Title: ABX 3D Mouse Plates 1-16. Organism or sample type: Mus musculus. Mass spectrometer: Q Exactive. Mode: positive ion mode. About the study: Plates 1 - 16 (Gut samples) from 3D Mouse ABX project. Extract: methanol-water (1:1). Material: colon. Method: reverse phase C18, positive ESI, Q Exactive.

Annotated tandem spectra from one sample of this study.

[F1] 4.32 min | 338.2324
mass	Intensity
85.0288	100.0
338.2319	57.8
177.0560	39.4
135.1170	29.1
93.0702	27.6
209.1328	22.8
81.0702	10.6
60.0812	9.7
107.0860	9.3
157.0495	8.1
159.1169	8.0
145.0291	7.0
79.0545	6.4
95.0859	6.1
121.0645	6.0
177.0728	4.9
Ion formula C19H32NO4+; adduct and structure open. Confidence 1.00.
Assigned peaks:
  338.2319 = precursor
  209.1328 = C16H17+ loss of C3H15NO4
  159.1169 = C12H15+ loss of C7H17NO4
  157.0495 = C7H9O4+ loss of C12H23N
  145.0291 = C9H5O2+ loss of C10H27NO2
  135.1170 = C10H15+
  121.0645 = C8H9O+
  107.0860 = C8H11+
  95.0859 = C7H11+
  93.0702 = C7H9+
  85.0288 = C4H5O2+
  81.0702 = C6H9+
  79.0545 = C6H7+
  60.0812 = C3H10N+

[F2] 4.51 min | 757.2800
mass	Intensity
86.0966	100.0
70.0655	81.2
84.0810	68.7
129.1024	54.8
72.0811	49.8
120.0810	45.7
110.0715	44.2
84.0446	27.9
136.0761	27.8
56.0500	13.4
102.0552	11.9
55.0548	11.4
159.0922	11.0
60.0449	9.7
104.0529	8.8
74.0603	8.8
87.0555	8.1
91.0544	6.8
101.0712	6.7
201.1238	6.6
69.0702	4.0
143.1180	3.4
Formula C29H48N4O17S ([M+H]+), rings plus double bonds: 8. No structure assigned.
Assigned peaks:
  201.1238 = C9H17N2O3+
  159.0922 = C10H11N2+
  136.0761 = C8H10NO+
  110.0715 = C5H8N3+
  104.0529 = C4H10NS+
  102.0552 = C4H8NO2+
  101.0712 = C4H9N2O+
  91.0544 = C7H7+
  87.0555 = C3H7N2O+
  86.0966 = C5H12N+
  84.0810 = C5H10N+
  84.0446 = C4H6NO+
  74.0603 = C3H8NO+
  72.0811 = C4H10N+
  70.0655 = C4H8N+
  60.0449 = C2H6NO+
  56.0500 = C3H6N+
  55.0548 = C4H7+

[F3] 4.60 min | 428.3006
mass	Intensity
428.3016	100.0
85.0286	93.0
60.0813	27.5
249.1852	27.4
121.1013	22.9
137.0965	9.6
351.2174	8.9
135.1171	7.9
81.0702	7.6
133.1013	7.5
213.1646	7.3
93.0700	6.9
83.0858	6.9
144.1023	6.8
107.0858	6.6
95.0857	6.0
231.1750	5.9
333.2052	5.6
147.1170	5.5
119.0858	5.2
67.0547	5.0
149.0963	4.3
[M+H]+ of CAR 16:2;O2, C23H41NO6 (rule-based lipid annotation).
Assigned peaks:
  428.3016 = precursor
  351.2174 = C20H31O5+ loss of C3H11NO
  333.2052 = C20H29O4+ loss of C3H13NO2
  249.1852 = C16H25O2+ loss of C7H17NO4
  231.1750 = C16H23O+ loss of C7H19NO5
  213.1646 = C16H21+
  149.0963 = C10H13O+
  147.1170 = C11H15+
  144.1023 = C7H14NO2+
  137.0965 = C9H13O+
  135.1171 = C10H15+
  133.1013 = C10H13+
  121.1013 = C9H13+
  119.0858 = C9H11+
  107.0858 = C8H11+
  95.0857 = C7H11+
  93.0700 = C7H9+
  85.0286 = C4H5O2+
  83.0858 = C6H11+
  81.0702 = C6H9+
  67.0547 = C5H7+
  60.0813 = C3H10N+

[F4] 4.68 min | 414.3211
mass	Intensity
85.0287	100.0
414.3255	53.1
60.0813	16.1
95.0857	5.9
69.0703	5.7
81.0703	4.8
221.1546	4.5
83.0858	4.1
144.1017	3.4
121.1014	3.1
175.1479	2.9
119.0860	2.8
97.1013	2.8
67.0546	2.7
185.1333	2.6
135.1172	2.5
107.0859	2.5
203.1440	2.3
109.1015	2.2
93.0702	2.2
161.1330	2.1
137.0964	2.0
CAR 16:1;O, C23H43NO5, [M+H]+; acylcarnitine by its class-specific fragments. The places of the oxygens and of any double bond are not determined.
Assigned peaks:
  414.3255 = precursor
  221.1546 = C14H21O2+ loss of C9H23NO3
  95.0857 = C7H11+
  85.0287 = C4H5O2+
  83.0858 = C6H11+
  81.0703 = C6H9+
  69.0703 = C5H9+
  60.0813 = C3H10N+

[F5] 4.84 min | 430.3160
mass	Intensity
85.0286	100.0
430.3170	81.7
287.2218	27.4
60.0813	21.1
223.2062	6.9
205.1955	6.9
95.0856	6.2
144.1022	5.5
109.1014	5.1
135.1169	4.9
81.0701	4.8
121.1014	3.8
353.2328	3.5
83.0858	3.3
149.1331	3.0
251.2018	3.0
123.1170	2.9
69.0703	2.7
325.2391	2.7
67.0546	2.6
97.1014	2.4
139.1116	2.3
Level 3: CAR 16:1;O2 | C23H43NO6 | [M+H]+. The places of the oxygens and of any double bond are not determined.
Assigned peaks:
  430.3170 = precursor
  287.2218 = C16H31O4+ loss of C7H13NO2
  223.2062 = C15H27O+
  205.1955 = C15H25+
  144.1022 = C7H14NO2+
  135.1169 = C10H15+
  109.1014 = C8H13+
  95.0856 = C7H11+
  85.0286 = C4H5O2+
  81.0701 = C6H9+
  60.0813 = C3H10N+

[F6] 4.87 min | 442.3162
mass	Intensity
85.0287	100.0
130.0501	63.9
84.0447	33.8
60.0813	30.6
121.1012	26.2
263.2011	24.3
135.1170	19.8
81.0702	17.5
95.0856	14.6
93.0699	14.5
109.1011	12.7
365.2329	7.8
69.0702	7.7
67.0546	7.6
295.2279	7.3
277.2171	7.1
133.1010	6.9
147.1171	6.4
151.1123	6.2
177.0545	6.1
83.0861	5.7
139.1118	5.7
acylcarnitine; CAR 17:2;O2; C24H43NO6; [M+H]+. The places of the oxygens and of any double bond are not determined.
Assigned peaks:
  365.2329 = C21H33O5+ loss of C3H11NO
  295.2279 = C18H31O3+ loss of C6H13NO3
  277.2171 = C18H29O2+ loss of C6H15NO4
  263.2011 = C17H27O2+ loss of C7H17NO4
  177.0545 = C10H9O3+
  151.1123 = C10H15O+
  147.1171 = C11H15+
  139.1118 = C9H15O+
  135.1170 = C10H15+
  133.1010 = C10H13+
  130.0501 = C5H8NO3+
  121.1012 = C9H13+
  109.1011 = C8H13+
  95.0856 = C7H11+
  93.0699 = C7H9+
  85.0287 = C4H5O2+
  84.0447 = C4H6NO+
  83.0861 = C6H11+
  81.0702 = C6H9+
  69.0702 = C5H9+
  67.0546 = C5H7+
  60.0813 = C3H10N+

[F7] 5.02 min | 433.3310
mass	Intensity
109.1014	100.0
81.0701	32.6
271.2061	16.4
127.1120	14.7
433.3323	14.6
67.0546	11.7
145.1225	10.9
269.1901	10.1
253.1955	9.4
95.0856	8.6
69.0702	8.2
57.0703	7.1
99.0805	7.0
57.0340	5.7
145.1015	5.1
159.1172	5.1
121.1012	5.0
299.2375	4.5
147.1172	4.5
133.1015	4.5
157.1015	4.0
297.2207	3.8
Ion formula C27H45O4+; adduct and structure open. Likely class: Steroids and steroid derivatives. Confidence 0.96.
Assigned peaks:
  433.3323 = precursor
  299.2375 = C21H31O+ loss of C6H14O3
  271.2061 = C19H27O+ loss of C8H18O3
  159.1172 = C12H15+
  157.1015 = C12H13+
  147.1172 = C11H15+
  145.1225 = C8H17O2+
  145.1015 = C11H13+
  133.1015 = C10H13+
  127.1120 = C8H15O+
  121.1012 = C9H13+
  109.1014 = C8H13+
  99.0805 = C6H11O+
  95.0856 = C7H11+
  81.0701 = C6H9+
  69.0702 = C5H9+
  67.0546 = C5H7+
  57.0703 = C4H9+
  57.0340 = C3H5O+

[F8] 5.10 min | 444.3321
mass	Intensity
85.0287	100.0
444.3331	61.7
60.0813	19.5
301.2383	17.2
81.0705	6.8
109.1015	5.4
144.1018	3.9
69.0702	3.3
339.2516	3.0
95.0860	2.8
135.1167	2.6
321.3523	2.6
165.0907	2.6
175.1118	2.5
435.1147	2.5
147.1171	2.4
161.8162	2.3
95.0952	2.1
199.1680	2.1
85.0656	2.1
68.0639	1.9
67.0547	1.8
Lipid: CAR 17:1;O2 (C24H45NO6, [M+H]+). The places of the oxygens and of any double bond are not determined.
Assigned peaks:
  444.3331 = precursor
  301.2383 = C17H33O4+ loss of C7H13NO2
  109.1015 = C8H13+
  85.0287 = C4H5O2+
  81.0705 = C6H9+
  60.0813 = C3H10N+

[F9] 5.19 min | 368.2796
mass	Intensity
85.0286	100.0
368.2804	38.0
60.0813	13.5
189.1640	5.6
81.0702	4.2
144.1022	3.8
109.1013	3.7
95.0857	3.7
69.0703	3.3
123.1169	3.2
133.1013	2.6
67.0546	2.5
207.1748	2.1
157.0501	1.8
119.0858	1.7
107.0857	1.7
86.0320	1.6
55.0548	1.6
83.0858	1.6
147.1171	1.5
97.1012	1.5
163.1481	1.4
CAR 14:2, C21H37NO4, [M+H]+; acylcarnitine by its class-specific fragments.
Assigned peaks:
  368.2804 = precursor
  189.1640 = C14H21+ loss of C7H17NO4
  85.0286 = C4H5O2+
  81.0702 = C6H9+
  60.0813 = C3H10N+

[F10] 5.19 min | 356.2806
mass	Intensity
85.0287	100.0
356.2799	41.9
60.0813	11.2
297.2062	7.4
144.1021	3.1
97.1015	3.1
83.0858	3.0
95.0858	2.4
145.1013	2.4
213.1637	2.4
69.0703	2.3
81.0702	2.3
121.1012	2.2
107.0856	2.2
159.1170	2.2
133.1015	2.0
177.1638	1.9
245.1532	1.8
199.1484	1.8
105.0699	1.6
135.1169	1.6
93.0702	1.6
Fragments are those of a acylcarnitine. Mass fits CAR 13:1, C20H37NO4, as [M+H]+.
Assigned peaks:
  356.2799 = precursor
  297.2062 = C17H29O4+ loss of C3H9N
  85.0287 = C4H5O2+
  60.0813 = C3H10N+

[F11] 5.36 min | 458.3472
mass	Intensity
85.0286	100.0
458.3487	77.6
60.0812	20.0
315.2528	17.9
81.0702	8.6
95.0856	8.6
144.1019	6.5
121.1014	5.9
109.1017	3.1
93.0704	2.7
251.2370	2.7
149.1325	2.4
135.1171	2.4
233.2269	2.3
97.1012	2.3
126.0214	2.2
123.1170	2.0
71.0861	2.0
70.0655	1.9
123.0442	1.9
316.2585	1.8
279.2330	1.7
CAR 18:1;O2, C25H47NO6, [M+H]+; acylcarnitine by its class-specific fragments. The places of the oxygens and of any double bond are not determined.
Assigned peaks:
  458.3487 = precursor
  315.2528 = C18H35O4+ loss of C7H13NO2
  144.1019 = C7H14NO2+
  121.1014 = C9H13+
  95.0856 = C7H11+
  85.0286 = C4H5O2+
  81.0702 = C6H9+
  60.0812 = C3H10N+

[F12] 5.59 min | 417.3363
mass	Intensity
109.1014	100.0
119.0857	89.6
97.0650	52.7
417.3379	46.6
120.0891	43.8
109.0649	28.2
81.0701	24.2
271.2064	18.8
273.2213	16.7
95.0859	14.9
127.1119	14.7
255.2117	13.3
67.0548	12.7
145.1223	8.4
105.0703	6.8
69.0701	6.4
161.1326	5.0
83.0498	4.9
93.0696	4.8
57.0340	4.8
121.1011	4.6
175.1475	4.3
Ion C27H45O3+, likely [M+H]+ of C27H44O3; structure open. Confidence 0.94.
Chance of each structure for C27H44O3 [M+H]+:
  20,22-Dihydroxycholest-4-en-3-one, CC(C)CCC(O)C(C)(O)C1CCC2C3CCC4=CC(=O)CCC4(C)C3CCC21C 16%
  CC(C(O)CCC(C)(C)O)C1CCC2C3CCC4=CC(=O)CCC4(C)C3CCC12C 9%
  CC(C)CC(O)CC(C)(O)C1CCC2C3CCC4=CC(=O)CCC4(C)C3CCC21C 8%
  stachsterol, CC(C)(O)CCCC(C)(O)C1CCC2C3CCC4=CC(=O)CCC4(C)C3CCC21C 4%
  something else 63%
Assigned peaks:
  417.3379 = precursor
  273.2213 = C19H29O+ loss of C8H16O2
  271.2064 = C19H27O+ loss of C8H18O2
  255.2117 = C19H27+ loss of C8H18O3
  161.1326 = C12H17+
  145.1223 = C8H17O2+
  127.1119 = C8H15O+
  121.1011 = C9H13+
  119.0857 = C9H11+
  109.1014 = C8H13+
  109.0649 = C7H9O+
  105.0703 = C8H9+
  97.0650 = C6H9O+
  95.0859 = C7H11+
  93.0696 = C7H9+
  83.0498 = C5H7O+
  81.0701 = C6H9+
  69.0701 = C5H9+
  67.0548 = C5H7+
  57.0340 = C3H5O+

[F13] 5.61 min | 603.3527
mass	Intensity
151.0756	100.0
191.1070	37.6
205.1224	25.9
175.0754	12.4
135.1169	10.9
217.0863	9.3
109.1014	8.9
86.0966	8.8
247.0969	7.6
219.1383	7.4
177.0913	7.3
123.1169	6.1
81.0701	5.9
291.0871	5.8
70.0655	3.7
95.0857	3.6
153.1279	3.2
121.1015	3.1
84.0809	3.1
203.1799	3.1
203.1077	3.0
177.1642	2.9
Ion formula C34H51O9+; adduct and structure open. Confidence 0.92.
Assigned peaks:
  291.0871 = C15H15O6+
  247.0969 = C14H15O4+
  219.1383 = C14H19O2+
  217.0863 = C13H13O3+
  205.1224 = C13H17O2+
  191.1070 = C12H15O2+
  177.0913 = C11H13O2+
  175.0754 = C11H11O2+
  151.0756 = C9H11O2+
  135.1169 = C10H15+
  123.1169 = C9H15+
  109.1014 = C8H13+
  81.0701 = C6H9+

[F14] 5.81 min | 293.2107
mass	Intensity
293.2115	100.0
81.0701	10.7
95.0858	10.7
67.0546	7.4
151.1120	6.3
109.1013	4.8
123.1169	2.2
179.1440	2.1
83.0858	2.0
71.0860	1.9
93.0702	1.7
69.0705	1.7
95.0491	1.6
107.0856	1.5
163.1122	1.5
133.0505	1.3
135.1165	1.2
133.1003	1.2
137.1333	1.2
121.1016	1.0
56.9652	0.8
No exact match. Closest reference: FA 18:2;O ([M+H-H2O]+ 279.2319), shifted by +13.9793 (+O -H2). 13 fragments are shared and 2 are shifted. That gives C18H29O3+. The formula is firmer than the structure.
Assigned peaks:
  293.2115 = precursor
  163.1122 = C11H15O+ loss of C7H14O2
  151.1120 = C10H15O+ loss of C8H14O2
  137.1333 = C10H17+ loss of C8H12O3
  135.1165 = C10H15+ loss of C8H14O3
  123.1169 = C9H15+ loss of C9H14O3
  121.1016 = C9H13+ loss of C9H16O3
  109.1013 = C8H13+ loss of C10H16O3
  107.0856 = C8H11+ loss of C10H18O3
  95.0858 = C7H11+ loss of C11H18O3
  95.0491 = C6H7O+ loss of C12H22O2
  93.0702 = C7H9+
  83.0858 = C6H11+
  81.0701 = C6H9+
  71.0860 = C5H11+
  69.0705 = C5H9+
  67.0546 = C5H7+

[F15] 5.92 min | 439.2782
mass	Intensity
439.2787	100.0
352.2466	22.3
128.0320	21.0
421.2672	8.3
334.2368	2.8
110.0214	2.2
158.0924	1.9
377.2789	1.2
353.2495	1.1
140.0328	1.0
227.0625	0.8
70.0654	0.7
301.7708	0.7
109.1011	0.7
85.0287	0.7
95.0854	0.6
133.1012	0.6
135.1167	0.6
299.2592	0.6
Ion C21H40N2NaO6+, likely [M+Na]+ of C21H40N2O6; structure open. Likely class: Carboxylic acids and derivatives. Confidence 0.99.
Chance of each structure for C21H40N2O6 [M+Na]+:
  CCCCCCCCCCCCCC(O)CC(=O)NCC(=O)NC(CO)C(=O)O (in silico) 7%
  CC(C)CCCCCCCCCCC(O)CC(=O)NCC(=O)NC(CO)C(=O)O (in silico) 5%
  something else 88%
Assigned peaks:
  439.2787 = precursor
  421.2672 = C21H38N2NaO5+ loss of H2O
  377.2789 = C20H38N2NaO3+ loss of CH2O3
  352.2466 = C18H35NNaO4+ loss of C3H5NO2
  140.0328 = C4H7NNaO3+
  128.0320 = C3H7NNaO3+
  110.0214 = C3H5NNaO2+

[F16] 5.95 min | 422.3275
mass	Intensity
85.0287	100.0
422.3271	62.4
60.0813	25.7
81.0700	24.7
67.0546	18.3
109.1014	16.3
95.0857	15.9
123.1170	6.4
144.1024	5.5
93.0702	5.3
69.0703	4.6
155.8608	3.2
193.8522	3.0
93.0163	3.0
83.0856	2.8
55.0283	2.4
Ion formula C25H44NO4+; adduct and structure open. Confidence 1.00.
Assigned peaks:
  422.3271 = precursor
  144.1024 = C7H14NO2+
  123.1170 = C9H15+
  109.1014 = C8H13+
  95.0857 = C7H11+
  93.0702 = C7H9+
  85.0287 = C4H5O2+
  81.0700 = C6H9+
  69.0703 = C5H9+
  67.0546 = C5H7+
  60.0813 = C3H10N+

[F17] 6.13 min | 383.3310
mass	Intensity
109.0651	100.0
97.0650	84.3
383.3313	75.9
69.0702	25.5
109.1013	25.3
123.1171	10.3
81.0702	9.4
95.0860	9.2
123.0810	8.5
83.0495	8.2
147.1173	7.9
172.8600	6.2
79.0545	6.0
Ion formula C27H43O+; adduct and structure open. Likely class: Steroids and steroid derivatives. Confidence 1.00.
Assigned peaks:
  383.3313 = precursor
  147.1173 = C11H15+
  123.1171 = C9H15+
  123.0810 = C8H11O+
  109.1013 = C8H13+
  109.0651 = C7H9O+
  97.0650 = C6H9O+
  95.0860 = C7H11+
  83.0495 = C5H7O+
  81.0702 = C6H9+
  79.0545 = C6H7+
  69.0702 = C5H9+

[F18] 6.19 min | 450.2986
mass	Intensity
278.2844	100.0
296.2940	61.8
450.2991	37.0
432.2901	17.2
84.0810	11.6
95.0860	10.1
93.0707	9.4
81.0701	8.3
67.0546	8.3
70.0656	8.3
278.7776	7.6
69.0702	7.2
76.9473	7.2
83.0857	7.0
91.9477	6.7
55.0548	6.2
Level 3: related to LPE O-18:2, with -CH2 (-14.0157 Da). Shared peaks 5, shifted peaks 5. So [M+H]+ of C22H44NO6P. Suggests one CH2 fewer (demethylated form or lower homolog). The formula is firmer than the structure.
Assigned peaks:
  450.2991 = precursor
  296.2940 = C19H38NO+ loss of C3H7O5P
  278.2844 = C19H36N+ loss of C3H9O6P
  95.0860 = C7H11+
  93.0707 = C7H9+
  84.0810 = C5H10N+
  83.0857 = C6H11+
  81.0701 = C6H9+
  70.0656 = C4H8N+
  69.0702 = C5H9+
  67.0546 = C5H7+

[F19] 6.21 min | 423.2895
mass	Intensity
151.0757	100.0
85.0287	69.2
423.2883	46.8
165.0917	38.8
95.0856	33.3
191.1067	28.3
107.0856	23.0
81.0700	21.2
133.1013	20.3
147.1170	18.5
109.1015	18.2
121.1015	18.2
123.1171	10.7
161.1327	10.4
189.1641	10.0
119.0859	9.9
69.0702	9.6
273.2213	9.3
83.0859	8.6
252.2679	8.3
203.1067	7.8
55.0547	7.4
Ion formula C28H39O3+; adduct and structure open. Confidence 0.99.
Assigned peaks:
  423.2883 = precursor
  273.2213 = C19H29O+ loss of C9H10O2
  203.1067 = C13H15O2+
  191.1067 = C12H15O2+
  189.1641 = C14H21+
  165.0917 = C10H13O2+
  161.1327 = C12H17+
  151.0757 = C9H11O2+
  147.1170 = C11H15+
  133.1013 = C10H13+
  123.1171 = C9H15+
  121.1015 = C9H13+
  119.0859 = C9H11+
  109.1015 = C8H13+
  107.0856 = C8H11+
  95.0856 = C7H11+
  85.0287 = C4H5O2+
  83.0859 = C6H11+
  81.0700 = C6H9+
  69.0702 = C5H9+
  55.0547 = C4H7+

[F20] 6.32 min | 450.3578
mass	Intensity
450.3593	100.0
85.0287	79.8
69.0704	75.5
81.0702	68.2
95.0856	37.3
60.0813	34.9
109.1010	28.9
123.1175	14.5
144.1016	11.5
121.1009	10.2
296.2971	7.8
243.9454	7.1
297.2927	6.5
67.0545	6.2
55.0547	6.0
Ion formula C27H48NO4+; adduct and structure open. Confidence 0.99.
Assigned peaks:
  450.3593 = precursor
  144.1016 = C7H14NO2+
  123.1175 = C9H15+
  121.1009 = C9H13+
  109.1010 = C8H13+
  95.0856 = C7H11+
  85.0287 = C4H5O2+
  81.0702 = C6H9+
  69.0704 = C5H9+
  67.0545 = C5H7+
  60.0813 = C3H10N+
  55.0547 = C4H7+
